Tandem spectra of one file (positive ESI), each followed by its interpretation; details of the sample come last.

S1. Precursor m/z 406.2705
86.0966; 0.68 = C5H12N+
120.0809; 1.00 = C8H10N+
146.1177; 0.31 = C7H16NO2+
233.1651; 0.64 = C14H21N2O+ (loss of C8H15NO3)
259.2019; 0.06 = C13H27N2O3+ (loss of C9H9NO)
261.1601; 0.21 = C15H21N2O2+ (loss of C7H15NO2)
Annotation: Likely formula C22H35N3O4 ([M+H]+, ion C22H36N3O4+). tR 6.4 min.

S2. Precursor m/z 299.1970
56.0501; 0.06 = C3H6N+
86.0966; 0.19 = C5H12N+
112.1122; 0.45 = C7H14N+ (loss of C8H13NO4)
122.0966; 0.08 = C8H12N+ (loss of C7H15NO4)
140.1071; 1.00 = C8H14NO+ (loss of C7H13NO3)
158.1178; 0.13 = C8H16NO2+ (loss of C7H11NO2)
168.1021; 0.08 = C9H14NO2+ (loss of C6H13NO2)
255.1705; 0.07 = C13H23N2O3+ (loss of C2H4O)
271.2020; 0.18 = C14H27N2O3+ (loss of CO)
299.1969; 0.30 = C15H27N2O4+ precursor
Annotation: The ion is C15H27N2O4+. tR 6.4 min.

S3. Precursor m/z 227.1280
83.0494; 0.32 = C5H7O+ (loss of C7H12O3)
111.0442; 1.00 = C6H7O2+ (loss of C6H12O2)
111.0805; 0.30 = C7H11O+ (loss of C5H8O3)
135.1170; 0.42 = C10H15+ (loss of C2H4O4)
153.1275; 0.86 = C10H17O+ (loss of C2H2O3)
163.1119; 0.82 = C11H15O+ (loss of CH2O2 + H2O)
181.1225; 0.96 = C11H17O2+ (loss of CH2O2)
191.1068; 0.61 = C12H15O2+ (loss of 2 H2O)
209.1173; 0.27 = C12H17O3+ (loss of H2O)
227.1282; 0.36 = C12H19O4+ precursor
Annotation: Best formula C12H18O4 as [M+H]+; not identified further. tR 6.4 min.

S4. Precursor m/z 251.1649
81.0338; 1.00 = C5H5O+ (loss of C10H18O2)
81.0702; 0.73 = C6H9+ (loss of C9H14O3)
95.0494; 0.45 = C6H7O+ (loss of C9H16O2)
105.0701; 0.46 = C8H9+ (loss of C7H14O3)
119.0856; 0.49 = C9H11+ (loss of C6H12O3)
121.0650; 0.44 = C8H9O+ (loss of C7H14O2)
131.0858; 0.62 = C10H11+ (loss of C5H12O3)
147.1171; 0.46 = C11H15+ (loss of C4H8O3)
233.1542; 0.65 = C15H21O2+ (loss of H2O)
251.1644; 0.68 = C15H23O3+ precursor
Annotation: Level 4: C15H22O3 | [M+H]+. tR 6.4 min.

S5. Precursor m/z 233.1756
57.0341; 1.00 = C3H5O+ (loss of C9H20O3)
59.0497; 0.24 = C3H7O+ (loss of C9H18O3)
81.0701; 0.09 = C6H9+ (loss of C6H16O4)
86.0966; 0.04
99.0806; 0.05 = C6H11O+ (loss of C6H14O3)
105.0702; 0.06 = C8H9+ (loss of C4H16O4)
115.0754; 0.06 = C6H11O2+ (loss of C6H14O2)
120.0808; 0.07
157.1223; 0.04 = C9H17O2+ (loss of C3H8O2)
188.1437; 0.15
Annotation: The ion is C12H25O4+. tR 6.5 min.
Possible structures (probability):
  C=CCOCC(C)OCC(C)OCC(C)O as [M+H]+, p=0.05
  Tetrapropylene glycol, CC(O)COC(C)COC(C)COC(C)CO as [M+H-H2O]+, p=0.05
  not listed, p=0.90

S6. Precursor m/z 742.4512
70.0655; 0.86 = C4H8N+
86.0966; 0.40 = C5H12N+
120.0809; 0.19 = C8H10N+
127.0867; 0.45 = C6H11N2O+
155.0817; 0.45 = C7H11N2O2+
183.1494; 1.00 = C10H19N2O+
211.1443; 0.69 = C11H19N2O2+
231.1707; 0.20 = C11H23N2O3+
324.2294; 0.16 = C17H30N3O3+
441.3075; 0.17 = C22H41N4O5+
Annotation: Likely formula C38H59N7O8 ([M+H]+, ion C38H60N7O8+). tR 6.5 min.
Possible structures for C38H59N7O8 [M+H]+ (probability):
  CCC(C)C(NC(=O)C(NC(=O)C1CCCN1C(=O)C(Cc1ccccc1)NC(=O)C1CCCN1C(=O)CN)C(C)CC)C(=O)NC(C(=O)O)C(C)C, p=0.48
  CCC(C)C(NC(=O)C1CCCN1C(=O)C(Cc1ccccc1)NC(=O)C1CCCN1C(=O)CN)C(=O)NC(CC(C)C)C(=O)NC(C(=O)O)C(C)C, p=0.12
  not listed, p=0.40

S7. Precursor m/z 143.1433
55.0548; 0.24 = C4H7+ (loss of C5H12O)
57.0704; 0.08 = C4H9+ (loss of C5H10O)
69.0703; 1.00 = C5H9+ (loss of C4H10O)
70.0129; 0.11
79.0181; 0.31
83.0857; 0.42 = C6H11+ (loss of C3H8O)
88.0233; 0.09
100.1122; 0.07
114.1153; 0.16
120.0237; 0.06
Annotation: Likely formula C9H18O ([M+H]+, ion C9H19O+). tR 6.5 min.
Possible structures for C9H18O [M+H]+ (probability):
  3,3,5-Trimethylcyclohexanol, CC1CC(O)CC(C)(C)C1, p=0.36
  2-cyclohexylpropan-2-ol, CC(C)(O)C1CCCCC1, p=0.04
  4-isopropylcyclohexanol, CC(C)C1CCC(O)CC1, p=0.04
  not listed, p=0.56

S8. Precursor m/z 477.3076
86.0966; 1.00 = C5H12N+
120.0809; 0.63 = C8H10N+
146.1177; 0.38 = C7H16NO2+
191.1180; 0.79 = C11H15N2O+
199.1807; 0.03
219.1131; 0.71 = C12H15N2O2+
233.1651; 0.04
259.2019; 0.39 = C13H27N2O3+
287.1755; 0.05 = C17H23N2O2+ (loss of C8H18N2O3)
332.1973; 0.13 = C18H26N3O3+ (loss of C7H15NO2)
Annotation: Likely formula C25H40N4O5 ([M+H]+, ion C25H41N4O5+). tR 6.6 min.
Possible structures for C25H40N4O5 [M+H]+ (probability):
  COC(=O)C(CC(C)C)NC(=O)C(CC(C)C)NC(=O)C(Cc1ccccc1)NC(=O)C(C)N (in silico), p=0.20
  not listed, p=0.80

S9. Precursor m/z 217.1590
107.0856; 0.06 = C8H11+ (loss of C7H10O)
119.0857; 1.00 = C9H11+ (loss of C6H10O)
121.1013; 0.19 = C9H13+ (loss of C6H8O)
135.0806; 0.05 = C9H11O+ (loss of C6H10)
135.1169; 0.15 = C10H15+ (loss of C5H6O)
157.1014; 0.08 = C12H13+ (loss of C3H8O)
161.0963; 0.12 = C11H13O+ (loss of C4H8)
175.1120; 0.05 = C12H15O+ (loss of C3H6)
199.1484; 0.11 = C15H19+ (loss of H2O)
217.1590; 0.41 = C15H21O+ precursor
Annotation: The ion is C15H21O+. tR 6.6 min.

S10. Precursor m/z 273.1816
57.0704; 0.14 = C4H9+ (piece *CCCC)
83.0606; 0.14 = C4H7N2+ (loss of C9H18O4)
84.0446; 0.22 = C4H6NO+ (loss of C9H19NO3)
101.0711; 0.07 = C4H9N2O+ (loss of C9H16O3)
127.1119; 0.06 = C8H15O+ (piece *C(=O)CCCCCCC)
129.0660; 0.40 = C5H9N2O2+ (loss of C8H16O2)
130.0500; 1.00 = C5H8NO3+ (piece *C(CCC(N)=O)C(=O)O)
144.1385; 0.13 = C8H18NO+ (piece *NC(=O)CCCCCCC)
147.0766; 0.32 = C5H11N2O3+ (piece *NC(CCC(N)=O)C(=O)O)
273.1829; 0.05 = C13H25N2O4+ precursor
Annotation: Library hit: CCCCCCCC(=O)NC(CCC(N)=O)C(=O)O; C13H24N2O4; [M+H]+. tR 6.6 min.

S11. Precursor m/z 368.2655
57.0341; 1.00 = C3H5O+
59.0497; 0.20 = C3H7O+
89.0599; 0.42 = C4H9O2+
99.0806; 0.19 = C6H11O+
101.0962; 0.09 = C6H13O+
133.0859; 0.17 = C6H13O3+
157.1226; 0.24 = C9H17O2+
177.1125; 0.15 = C8H17O4+ (loss of C9H21NO3)
195.1227; 0.10 = C8H19O5+ (loss of C9H19NO2)
351.2379; 0.13 = C17H35O7+ (loss of NH3)
Annotation: Likely formula C17H34O7 ([M+NH4]+, ion C17H38NO7+). tR 6.6 min.
Possible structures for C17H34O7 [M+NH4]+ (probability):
  C=CCOCC(C)OCC(C)OCCOCCOCCOCCO (in silico), p=0.18
  not listed, p=0.82

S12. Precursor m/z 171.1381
69.0703; 0.33 = C5H9+ (loss of C5H10O2)
71.0496; 0.43 = C4H7O+ (loss of C6H12O)
93.0700; 0.24 = C7H9+ (loss of C3H10O2)
95.0857; 1.00 = C7H11+ (loss of C3H8O2)
100.1122; 0.32
107.0857; 0.27 = C8H11+ (loss of C2H8O2)
109.1013; 0.33 = C8H13+ (loss of C2H6O2)
135.1170; 0.39 = C10H15+ (loss of 2 H2O)
142.1467; 0.21
153.1276; 0.40 = C10H17O+ (loss of H2O)
Annotation: The ion is C10H19O2+. Possibly formed in the source. tR 6.6 min.

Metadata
Mass spectrometer: Q Exactive
Extract: methanol-water 1:1
Method: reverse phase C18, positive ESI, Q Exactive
Material: Burger
Study: Burger ingredients common human diet
Keywords: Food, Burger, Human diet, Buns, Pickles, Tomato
